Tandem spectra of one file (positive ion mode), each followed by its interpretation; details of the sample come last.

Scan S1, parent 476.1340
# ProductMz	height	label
152.0315	1.5	C5H7NNaO3+
186.0193	9.7	C5H9NNaO3S+
191.0312	1.8	C8H8NaO4+
269.1141	2.2	C15H18NaO3+
313.1039	31.1	C16H18NaO5+
314.1072	3.1
347.0915	6.4	C16H20NaO5S+
388.1184	1.7	C18H23NNaO5S+ (C3H4O3 lost)
432.1437	1.4	C20H27NNaO6S+ (CO2 lost)
476.1339	100.0	C21H27NNaO8S+ (precursor)
ID: Likely formula C21H27NO8S ([M+Na]+, ion C21H27NNaO8S+). Class: Carboxylic acids and derivatives. (p = 0.99). Observed at 233 s.
Chance of each structure for C21H27NO8S [M+Na]+: CC(=O)NC(CSC1CCCC(C)OC(=O)Cc2cc(O)cc(O)c2C(=O)C1)C(=O)O (in silico) 16%; something else 84%

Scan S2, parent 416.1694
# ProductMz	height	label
204.1379	29.2	C13H18NO+
222.1484	12.5	C13H20NO2+
230.1171	16.7	C14H16NO2+
248.1276	70.9	C14H18NO3+
266.1382	100.0	C14H20NO4+
267.1415	10.8
284.0911	9.6	C16H14NO4+
398.1587	68.6	C22H24NO6+ (H2O lost)
399.1619	11.5
416.1693	65.3	C22H26NO7+ (precursor)
ID: Likely formula C22H25NO7 ([M+H]+, ion C22H26NO7+). (p = 0.93). Observed at 198 s.

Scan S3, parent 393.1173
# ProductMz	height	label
255.1012	21.1	C16H15O3+
259.0960	59.6	C15H15O4+
269.0803	21.7	C16H13O4+
283.0959	53.3	C17H15O4+
301.1064	21.1	C17H17O5+ (C2H4O4 lost)
311.0907	31.0	C18H15O5+ (CH6O4 lost)
329.1013	70.8	C18H17O6+ (CH2O2 + H2O lost)
347.1123	23.5	C18H19O7+ (CH2O2 lost)
357.0959	100.0	C19H17O7+ (2 H2O lost)
375.1056	37.0	C19H19O8+ (H2O lost)
ID: Likely formula C19H20O9 ([M+H]+, ion C19H21O9+). (p = 0.85). Observed at 229 s.

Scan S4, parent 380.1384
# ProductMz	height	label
91.0541	30.0	C7H7+
120.0806	3.1	C8H10N+
132.0806	62.7	C9H10N+
133.0841	3.1
134.0599	2.5	C8H8NO+
285.0187	15.4
323.1172	18.2	C22H15N2O+ (C2H3NO lost)
324.1208	3.1
363.0884	2.7
380.1386	100.0	C24H18N3O2+ (precursor)
ID: Likely formula C24H17N3O2 ([M+H]+, ion C24H18N3O2+). (p = 0.96). Observed at 184 s.
Chance of each structure for C24H17N3O2 [M+H]+: Benzomalvin B, CN1C(=O)c2ccccc2-n2c(nc3ccccc3c2=O)C1=Cc1ccccc1 34%; something else 66%

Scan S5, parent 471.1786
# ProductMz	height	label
81.0698	14.5	C6H9+
95.0854	28.2	C7H11+
123.0802	50.8	C8H11O+
164.0373	13.4	C5H10NO3S+
167.0336	14.6	C8H7O4+
169.0492	14.0	C8H9O4+
193.0493	26.8	C10H9O4+
195.0285	20.5	C9H7O5+
273.1118	23.7
291.1222	100.0	C16H19O5+
ID: Likely formula C21H27NO8S ([M+NH4]+, ion C21H31N2O8S+). Class: Carboxylic acids and derivatives. (p = 0.99). Observed at 232 s.
Chance of each structure for C21H27NO8S [M+NH4]+: CC(=O)NC(CSC1CCCC(C)OC(=O)Cc2cc(O)cc(O)c2C(=O)C1)C(=O)O (in silico) 16%; something else 84%

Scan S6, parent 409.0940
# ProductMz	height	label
195.0285	5.4	C9H7O5+
261.0391	20.0	C13H9O6+
305.0107	6.6	C14H9O6S+
313.1057	5.4	C18H17O5+ (CH4O3S lost)
329.0987	10.6
341.1009	10.4	C19H17O6+ (H4O2S lost)
359.1114	5.3	C19H19O7+ (H2OS lost)
373.0731	5.9	C19H17O6S+ (2 H2O lost)
391.0836	20.5	C19H19O7S+ (H2O lost)
409.0937	100.0	C19H21O8S+ (precursor)
ID: Composition C19H21O8S+; not identified further. This ion alone may not settle the call. (p = 0.92). Observed at 208 s.

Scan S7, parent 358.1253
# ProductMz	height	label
143.0939	2.0
191.0312	1.3	C8H8NaO4+
208.0941	1.1	C9H15NNaO3+
216.1225	1.7	C10H18NO4+
250.1540	2.3
269.1140	1.1	C15H18NaO3+ (C2H3NO3 lost)
313.1039	23.9	C16H18NaO5+ (CH3NO lost)
314.1064	2.3
314.1365	2.7	C16H21NNaO4+ (CO2 lost)
358.1251	100.0	C17H21NNaO6+ (precursor)
ID: Likely formula C17H21NO6 ([M+Na]+, ion C17H21NNaO6+). (p = 0.95). Observed at 211 s.

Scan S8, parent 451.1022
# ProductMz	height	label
313.1038	100.0	C16H18NaO5+
314.1073	10.5
363.0863	31.8	C16H20NaO6S+ (C3H4O3 lost)
364.0892	3.4
451.1015	2.4	C19H24NaO9S+ (precursor)
ID: Likely formula C19H24O9S ([M+Na]+, ion C19H24NaO9S+). This ion alone may not settle the call. (p = 0.91). Observed at 192 s.

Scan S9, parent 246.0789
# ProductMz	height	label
86.0962	17.1	C5H12N+
101.0053	2.7
157.0679	6.2	C8H13OS+ (C2H3NO3 lost)
186.0579	100.0	C8H12NO2S+ (C2H4O2 lost)
187.0612	4.7
200.0736	37.2	C9H14NO2S+ (CH2O2 lost)
228.0683	32.7	C10H14NO3S+ (H2O lost)
246.0788	38.5	C10H16NO4S+ (precursor)
ID: Likely formula C10H15NO4S ([M+H]+, ion C10H16NO4S+). (p = 0.93). Observed at 156 s.

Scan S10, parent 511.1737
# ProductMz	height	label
76.0392	30.0	C2H6NO2+
95.0854	35.0	C7H11+
118.0319	38.5	C4H8NOS+
123.0802	59.6	C8H11O+
146.0268	92.1	C5H8NO2S+
193.0493	28.0	C10H9O4+
195.0285	24.7	C9H7O5+
221.0594	24.4
291.1221	100.0	C16H19O5+
323.0940	23.6	C16H19O5S+
ID: Likely formula C23H30N2O9S ([M+H]+, ion C23H31N2O9S+). (p = 0.93). Observed at 228 s.
Chance of each structure for C23H30N2O9S [M+H]+: CC(=O)NC(CSC1CCCC(C)OC(=O)Cc2cc(O)cc(O)c2C(=O)C1)C(=O)NCC(=O)O (in silico) 22%; something else 78%

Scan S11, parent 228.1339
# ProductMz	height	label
116.0704	11.0	C5H10NO2+
141.1020	21.4	C7H13N2O+ (C3H5NO2 lost)
151.0725	12.9
165.0880	34.3
166.0857	39.5	C9H12NO2+ (CH6N2O lost)
169.0968	38.0	C8H13N2O2+ (C2H5NO lost)
183.1125	15.8	C9H15N2O2+ (CH3NO lost)
195.0986	9.1
210.0759	12.4
211.1073	100.0	C10H15N2O3+ (NH3 lost)
ID: Likely formula C10H17N3O3 ([M+H]+, ion C10H18N3O3+). (p = 0.84). Observed at 39 s.
Chance of each structure for C10H17N3O3 [M+H]+: Cordycedipeptide A, CCC(C)C1NC(=O)C(CC(N)=O)NC1=O 30%; CC(C)CC1NC(=O)C(CC(N)=O)NC1=O 27%; something else 43%

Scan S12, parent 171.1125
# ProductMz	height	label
72.0443	4.9	C3H6NO+ (C5H9NO lost)
84.0807	13.2	C5H10N+ (C3H5NO2 lost)
89.0708	9.1	C3H9N2O+ (C5H6O lost)
129.1020	100.0	C6H13N2O+ (C2H2O lost)
130.1056	4.0
130.9661	3.8
139.0724	5.1
148.9767	12.1
153.1020	5.9	C8H13N2O+ (H2O lost)
171.1127	8.9	C8H15N2O2+ (precursor)
ID: Composition C8H15N2O2+; not identified further. (p = 1.00). Observed at 35 s.

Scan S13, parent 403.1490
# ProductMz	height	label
55.0545	11.7	C4H7+
81.0698	12.2	C6H9+
95.0854	6.0	C7H11+
97.1010	10.5	C7H13+
99.0803	7.8	C6H11O+
113.0343	37.4	C4H5N2O2+
167.0335	61.7	C8H7O4+
195.0284	79.7	C9H7O5+
291.1221	6.4	C16H19O5+
403.1489	100.0	C20H23N2O7+ (precursor)
ID: Likely formula C20H22N2O7 ([M+H]+, ion C20H23N2O7+). (p = 0.93). Observed at 191 s.

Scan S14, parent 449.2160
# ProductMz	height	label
113.0595	11.0	C6H9O2+
123.0802	6.3	C8H11O+
165.0905	4.2	C10H13O2+
207.1011	4.0
225.1117	100.0	C12H17O4+
226.1151	7.7
313.1038	25.9
383.1090	5.7
409.1359	4.7
431.0760	3.8
ID: Composition C24H33O8+; not identified further. (p = 0.99). Observed at 222 s.

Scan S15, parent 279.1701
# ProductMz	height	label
67.0543	3.4
69.0699	5.1	C5H9+
81.0698	6.3
86.0963	100.0	C5H12N+
95.0854	5.4
120.0806	11.5	C8H10N+
149.0233	4.4
166.0859	7.4	C9H12NO2+
261.0751	4.9
279.1694	5.4	C15H23N2O3+ (precursor)
ID: [M+H]+, C15H22N2O3, CC(C)CC(N)C(=O)NC(Cc1ccccc1)C(=O)O, H-Leu-Phe-OH [level 2] Stereochemistry is not determined. Observed at 167 s.

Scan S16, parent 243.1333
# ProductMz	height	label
62.0602	11.8	C2H8NO+
84.0443	35.6	C4H6NO+
86.0963	100.0	C5H12N+
102.0912	62.1	C5H12NO+
123.1166	23.1	C9H15+
129.0655	15.1	C5H9N2O2+
141.0655	11.2	C6H9N2O2+
151.0726	18.6
197.1282	90.3	C10H17N2O2+ (CH2O2 lost)
225.1236	58.5	C11H17N2O3+ (H2O lost)
ID: Likely formula C11H18N2O4 ([M+H]+, ion C11H19N2O4+). (p = 0.87). Observed at 110 s.
Chance of each structure for C11H18N2O4 [M+H]+: CC(C)CC1NC(=O)C(CCC(=O)O)NC1=O 14%; Pyroglutamylleucine, CC(C)CC(NC(=O)C1CCC(=O)N1)C(=O)O 6%; 3-(5-butan-2-yl-3,6-dioxopiperazin-2-yl)propanoic acid, CCC(C)C1NC(=O)C(CCC(=O)O)NC1=O 4%; PyroglutamylIsoleucine, CCC(C)C(NC(=O)C1CCC(=O)N1)C(=O)O 3%; something else 73%

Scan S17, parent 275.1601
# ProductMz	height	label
74.0599	19.0	C3H8NO+
86.0962	75.9	C5H12N+
120.0653	58.4	C4H10NO3+
128.1067	100.0	C7H14NO+
151.0723	31.7
156.1016	23.0	C8H14NO2+
163.0723	51.6
195.0987	24.8
257.0801	24.1
257.1500	37.4	C12H21N2O4+ (H2O lost)
ID: Likely formula C12H22N2O5 ([M+H]+, ion C12H23N2O5+). Class: Carboxylic acids and derivatives. (p = 0.99). Observed at 144 s.

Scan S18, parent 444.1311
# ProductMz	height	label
81.0698	16.1	C6H9+
95.0854	40.4	C7H11+
123.0802	74.6	C8H11O+
193.0493	19.6	C10H9O4+
195.0284	14.4	C9H7O5+
259.0631	53.3	C11H15O5S+
273.1115	22.9	C16H17O4+
291.1221	81.8	C16H19O5+
427.1046	100.0	C19H23O9S+ (NH3 lost)
428.1079	14.1
ID: Likely formula C19H22O9S ([M+NH4]+, ion C19H26NO9S+). Class: Macrolides and analogues. (p = 0.99). Observed at 182 s.

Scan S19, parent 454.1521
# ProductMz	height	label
81.0698	25.4	C6H9+
95.0854	50.5	C7H11+
122.0268	22.8	C3H8NO2S+
123.0802	77.3	C8H11O+
167.0335	21.8	C8H7O4+
169.0492	21.6	C8H9O4+
193.0492	47.3	C10H9O4+
195.0285	26.1	C9H7O5+
273.1116	31.3	C16H17O4+
291.1221	100.0	C16H19O5+
ID: Likely formula C21H27NO8S ([M+H]+, ion C21H28NO8S+). Class: Carboxylic acids and derivatives. (p = 0.96). Observed at 232 s.
Chance of each structure for C21H27NO8S [M+H]+: CC(=O)NC(CSC1CCCC(C)OC(=O)Cc2cc(O)cc(O)c2C(=O)C1)C(=O)O (in silico) 20%; something else 80%

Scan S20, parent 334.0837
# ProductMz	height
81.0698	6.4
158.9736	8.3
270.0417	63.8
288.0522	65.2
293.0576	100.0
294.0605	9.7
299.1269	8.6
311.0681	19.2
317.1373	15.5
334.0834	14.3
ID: Not annotated. Observed at 237 s.

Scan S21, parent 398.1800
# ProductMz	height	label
107.0854	21.0	C8H11+
123.0438	61.9	C7H7O2+
169.0493	76.9	C8H9O4+
195.1013	89.4	C11H15O3+
213.1117	100.0	C11H17O4+
273.0711	26.5
345.1324	28.7	C19H21O6+ (2 H2O + NH3 lost)
357.1301	43.8
363.1427	28.7	C19H23O7+ (H2O + NH3 lost)
381.1533	20.0	C19H25O8+ (NH3 lost)
ID: Likely formula C19H24O8 ([M+NH4]+, ion C19H28NO8+). (p = 0.99). Observed at 226 s.

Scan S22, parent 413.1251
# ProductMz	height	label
81.0698	37.8	C6H9+
95.0854	44.1	C7H11+
99.0803	20.2	C6H11O+
123.0438	67.8	C7H7O2+
123.0802	100.0	C8H11O+
167.0336	22.0	C8H7O4+
169.0492	57.0	C8H9O4+
195.0285	17.0	C9H7O5+
203.0733	17.1	C9H15O3S+
245.0838	76.2	C11H17O4S+
ID: Likely formula C19H24O8S ([M+H]+, ion C19H25O8S+). Class: Macrolides and analogues. (p = 0.99). Observed at 240 s.
Chance of each structure for C19H24O8S [M+H]+: Sumalarin C, CC1CCCC(SCC(O)C(=O)O)CC(=O)c2c(O)cc(O)cc2CC(=O)O1 23%; something else 77%

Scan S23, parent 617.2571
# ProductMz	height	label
81.0697	30.2	C6H9+
99.0803	100.0	C6H11O+
123.0438	14.7	C7H7O2+
141.0907	18.2	C8H13O2+
152.0564	15.9
159.1013	20.8	C8H15O3+
169.0492	34.4	C8H9O4+
195.0284	30.9	C9H7O5+
291.1219	21.3	C16H19O5+
309.1325	42.6	C16H21O6+
ID: Composition C32H41O12+; not identified further. (p = 0.96). Observed at 208 s.
Chance of each structure for C16H20O6 [2M+H]+: 11-Hydroxycurvularin, CC1CCCC(O)CC(=O)c2c(O)cc(O)cc2CC(=O)O1 30%; CC1CCCC(O)CC(=O)Cc2cc(O)cc(O)c2C(=O)O1 5%; something else 65%

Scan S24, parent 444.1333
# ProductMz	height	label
81.0697	33.6	C6H9+
95.0854	37.1	C7H11+
123.0802	65.4	C8H11O+
153.0404	33.7
167.0335	43.2	C8H7O4+
193.0492	30.9	C10H9O4+
195.0286	44.7	C9H7O5+
273.1119	35.3	C16H17O4+
291.1221	64.1	C16H19O5+
427.1048	100.0	C19H23O9S+ (NH3 lost)
ID: Likely formula C19H22O9S ([M+NH4]+, ion C19H26NO9S+). Class: Macrolides and analogues. (p = 0.96). Observed at 216 s.

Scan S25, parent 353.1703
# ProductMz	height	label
81.0697	25.1	C6H9+
95.0854	29.1	C7H11+
123.0802	100.0	C8H11O+
126.0911	56.5	C7H12NO+
168.1016	45.3	C9H14NO2+
169.0491	30.5	C8H9O4+
273.1117	22.4	C16H17O4+ (CH8N2O2 lost)
291.1223	21.1	C16H19O5+ (CH6N2O lost)
313.1039	37.9
336.1434	74.6	C17H22NO6+ (NH3 lost)
ID: Composition C17H25N2O6+; not identified further. (p = 0.98). Observed at 207 s.

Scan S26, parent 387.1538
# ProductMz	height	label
55.0545	14.8	C4H7+
81.0698	17.2	C6H9+
97.0395	50.6	C4H5N2O+
97.1010	13.5	C7H13+
99.0803	9.9	C6H11O+
167.0336	79.3	C8H7O4+
195.0285	94.0	C9H7O5+
275.1611	11.0
341.1463	10.5
387.1535	100.0	C20H23N2O6+ (precursor)
ID: Likely formula C20H22N2O6 ([M+H]+, ion C20H23N2O6+). (p = 0.84). Observed at 215 s.

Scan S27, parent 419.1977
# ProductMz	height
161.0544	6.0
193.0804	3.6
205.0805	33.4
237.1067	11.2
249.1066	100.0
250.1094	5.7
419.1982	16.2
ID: No confident match or formula. Observed at 135 s.

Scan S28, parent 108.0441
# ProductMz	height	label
53.0389	16.0	C4H5+ (C2HNO lost)
67.0542	14.8
79.0541	10.9
80.0493	78.1	C5H6N+ (CO lost)
81.0334	4.0	C5H5O+ (HCN lost)
81.0527	2.7
81.0697	7.2
86.0063	2.0
91.0541	4.9
108.0442	100.0	C6H6NO+ (precursor)
ID: Composition C6H6NO+; not identified further. (p = 0.92). Observed at 164 s.

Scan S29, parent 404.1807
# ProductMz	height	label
72.0808	22.1	C4H10N+
172.0754	43.7	C11H10NO+
189.1023	17.4	C11H13N2O+
217.0969	53.4	C12H13N2O2+
245.0920	26.5	C13H13N2O3+
259.1073	100.0	C14H15N2O3+
263.1614	77.1	C14H21N3O2+•
264.1650	15.2
358.1289	21.1	C19H20NO6+ (CH6N2 lost)
358.1765	84.9	C19H24N3O4+ (CH2O2 lost)
ID: Likely formula C20H25N3O6 ([M+H]+, ion C20H26N3O6+). (p = 0.80). Observed at 242 s.

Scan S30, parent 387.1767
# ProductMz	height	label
247.1665	5.2	C14H24NaO2+
250.0806	5.6
313.1038	3.6
345.1299	100.0	C17H22NaO6+ (C3H6 lost)
346.1333	34.2
347.1357	3.8
387.1766	26.7	C20H28NaO6+ (precursor)
ID: Likely formula C20H28O6 ([M+Na]+, ion C20H28NaO6+). (p = 0.98). Observed at 249 s.

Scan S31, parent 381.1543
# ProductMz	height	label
91.0540	32.0	C7H7+
107.0853	25.0	C8H11+
123.0438	93.3	C7H7O2+
132.0805	57.3
169.0492	62.6	C8H9O4+
177.0907	24.0	C11H13O2+
195.1012	100.0	C11H15O3+
213.1117	60.7	C11H17O4+
323.1168	26.6
345.1323	25.0	C19H21O6+ (2 H2O lost)
ID: Likely formula C19H24O8 ([M+H]+, ion C19H25O8+). (p = 0.95). Observed at 226 s.

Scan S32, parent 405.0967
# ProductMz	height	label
114.9822	0.9
123.0801	0.7
169.0605	0.7
191.0314	1.4	C8H8NaO4+
205.0607	0.9
223.0708	0.7
269.1142	1.4	C15H18NaO3+
313.1037	29.2	C16H18NaO5+ (C2H4O2S lost)
314.1071	2.9
405.0966	100.0	C18H22NaO7S+ (precursor)
ID: Likely formula C18H22O7S ([M+Na]+, ion C18H22NaO7S+). Class: Macrolides and analogues. (p = 0.99). Observed at 248 s.
Chance of each structure for C18H22O7S [M+Na]+: CC1CCCC(SCC(=O)O)CC(=O)c2c(O)cc(O)cc2CC(=O)O1 (in silico) 16%; something else 84%

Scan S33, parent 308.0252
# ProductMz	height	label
78.9669	28.6	CH3S2+
90.9669	14.0	C2H3S2+
95.0854	25.9	C7H11+
140.0163	12.4	C6H6NOS+
152.9672	23.7	C3H5O3S2+
167.0335	20.1	C8H7O4+
186.0216	100.0	C7H8NO3S+
193.0490	10.9	C10H9O4+
195.0286	17.7	C9H7O5+
286.0861	10.8
ID: Tentative composition C10H14NO6S2+. (p = 0.65). Observed at 142 s.

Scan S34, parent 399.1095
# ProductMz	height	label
81.0698	39.7	C6H9+
95.0854	84.5	C7H11+
123.0439	22.9	C7H7O2+
123.0802	100.0	C8H11O+
167.0335	47.5	C8H7O4+
169.0492	33.8	C8H9O4+
193.0492	55.8	C10H9O4+
195.0285	43.0	C9H7O5+
273.1118	30.2	C16H17O4+
291.1221	95.4	C16H19O5+
ID: Likely formula C18H22O8S ([M+H]+, ion C18H23O8S+). (p = 0.97). Observed at 199 s.
Chance of each structure for C18H22O8S [M+H]+: CC1CCCC(S(=O)CC(=O)O)CC(=O)c2c(O)cc(O)cc2CC(=O)O1 (in silico) 11%; CC1CCCC(SC(O)C(=O)O)CC(=O)c2c(O)cc(O)cc2CC(=O)O1 (in silico) 4%; something else 85%

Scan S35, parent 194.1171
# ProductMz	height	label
82.0650	27.5	C5H8N+
85.0647	25.6	C5H9O+
108.0442	13.0	C6H6NO+ (C5H10O lost)
148.1118	72.0	C10H14N+ (CH2O2 lost)
153.0437	27.5
162.0490	20.7
166.1223	98.0	C10H16NO+ (CO lost)
176.0701	14.6
177.0543	22.0
194.1169	100.0	C11H16NO2+ (precursor)
ID: Composition C11H16NO2+; not identified further. (p = 0.99). Observed at 167 s.

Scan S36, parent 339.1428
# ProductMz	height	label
93.0697	58.3	C7H9+
95.0854	70.3	C7H11+
97.0646	26.1	C6H9O+
121.0646	31.2	C8H9O+
123.0438	21.5	C7H7O2+
139.0751	46.3	C8H11O2+
167.0335	85.4	C8H7O4+
195.0285	100.0	C9H7O5+
289.1063	33.8	C16H17O5+ (CH6O2 lost)
321.1324	21.6	C17H21O6+ (H2O lost)
ID: Likely formula C17H22O7 ([M+H]+, ion C17H23O7+). (p = 0.99). Observed at 188 s.

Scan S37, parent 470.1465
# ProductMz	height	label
81.0698	35.2	C6H9+
95.0854	69.3	C7H11+
113.0417	42.5	C6H9S+
123.0802	100.0	C8H11O+
130.0497	35.8	C5H8NO3+
167.0335	55.6	C8H7O4+
173.0627	33.8	C8H13O2S+
193.0493	46.9	C10H9O4+
195.0285	53.1	C9H7O5+
291.1221	87.5	C16H19O5+
ID: Likely formula C21H27NO9S ([M+H]+, ion C21H28NO9S+). Class: Carboxylic acids and derivatives. (p = 0.99). Observed at 196 s.
Chance of each structure for C21H27NO9S [M+H]+: CC(=O)NC(CS(=O)C1CCCC(C)OC(=O)Cc2cc(O)cc(O)c2C(=O)C1)C(=O)O (in silico) 21%; something else 79%

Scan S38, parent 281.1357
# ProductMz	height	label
71.0491	5.5	C4H7O+
81.0697	5.3	C6H9+
83.0490	7.7	C5H7O+
99.0802	4.5	C6H11O+
139.0387	31.8	C7H7O3+
183.0648	11.7	C9H11O4+ (C4H11NaO lost)
207.0991	2.6	C10H16NaO3+ (C3H6O2 lost)
245.1531	3.5
263.1636	3.3
281.1351	100.0	C13H22NaO5+ (precursor)
ID: Composition C13H22NaO5+; not identified further. This ion alone may not settle the call. (p = 0.90). Observed at 248 s.

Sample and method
Species: Alternaria
Acquired on: Q Exactive
Run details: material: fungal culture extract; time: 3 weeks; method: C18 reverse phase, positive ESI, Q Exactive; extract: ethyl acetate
Dataset: Chemical and Genetic Fungal Diversity
Repository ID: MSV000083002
